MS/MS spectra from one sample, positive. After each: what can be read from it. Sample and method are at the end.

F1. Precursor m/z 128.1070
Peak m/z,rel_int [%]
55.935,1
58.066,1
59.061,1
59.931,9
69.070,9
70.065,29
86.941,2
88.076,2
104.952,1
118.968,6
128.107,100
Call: Composition C7H14NO+; not identified further. Retention 544 s.
Fragment ions: 58.066 = C3H8N+ (C4H6O lost); 69.070 = C5H9+ (C2H5NO lost); 70.065 = C4H8N+ (C3H6O lost); 88.076 = C4H10NO+ (C3H4 lost); 128.107 = C7H14NO+ (precursor)
Candidates for C7H13NO [M+H]+, with the chance of each: 1-acetylpiperidine, CC(=O)N1CCCCC1 (0.13); none of these (0.87)

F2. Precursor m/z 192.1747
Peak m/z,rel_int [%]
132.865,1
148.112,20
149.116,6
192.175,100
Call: Composition C13H22N+; not identified further. Retention 549 s.
Fragment ions: 148.112 = C10H14N+ (C3H8 lost); 192.175 = C13H22N+ (precursor)

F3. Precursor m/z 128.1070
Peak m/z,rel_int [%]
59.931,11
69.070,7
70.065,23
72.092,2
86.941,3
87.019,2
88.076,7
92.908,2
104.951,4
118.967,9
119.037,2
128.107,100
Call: Composition C7H14NO+; not identified further. Retention 554 s.
Fragment ions: 69.070 = C5H9+ (C2H5NO lost); 70.065 = C4H8N+ (C3H6O lost); 88.076 = C4H10NO+ (C3H4 lost); 128.107 = C7H14NO+ (precursor)
Candidates for C7H13NO [M+H]+, with the chance of each: 1-acetylpiperidine, CC(=O)N1CCCCC1 (0.13); none of these (0.87)

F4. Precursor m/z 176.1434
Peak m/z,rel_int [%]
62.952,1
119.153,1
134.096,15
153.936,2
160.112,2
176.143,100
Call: Composition C12H18N+; not identified further. Retention 557 s.
Fragment ions: 134.096 = C9H12N+ (C3H6 lost); 160.112 = C11H14N+ (CH4 lost); 176.143 = C12H18N+ (precursor)

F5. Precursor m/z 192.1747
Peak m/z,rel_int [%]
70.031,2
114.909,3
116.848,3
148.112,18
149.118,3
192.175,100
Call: Composition C13H22N+; not identified further. Retention 559 s.
Fragment ions: 148.112 = C10H14N+ (C3H8 lost); 192.175 = C13H22N+ (precursor)

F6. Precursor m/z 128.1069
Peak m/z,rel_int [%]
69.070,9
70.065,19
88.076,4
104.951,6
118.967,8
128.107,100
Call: Composition C7H14NO+; not identified further. Retention 564 s.
Fragment ions: 69.070 = C5H9+ (C2H5NO lost); 70.065 = C4H8N+ (C3H6O lost); 88.076 = C4H10NO+ (C3H4 lost); 128.107 = C7H14NO+ (precursor)

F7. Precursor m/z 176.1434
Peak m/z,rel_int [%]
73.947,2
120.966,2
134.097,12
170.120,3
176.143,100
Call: Composition C12H18N+; not identified further. Retention 568 s.
Fragment ions: 134.097 = C9H12N+ (C3H6 lost); 176.143 = C12H18N+ (precursor)

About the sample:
Acquired on: Q Exactive
Run type: blank
Method: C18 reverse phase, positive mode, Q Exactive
Title: CMI - SEED - Cecum Metabolomics
Keywords: rat, cecum, SEED, CMI
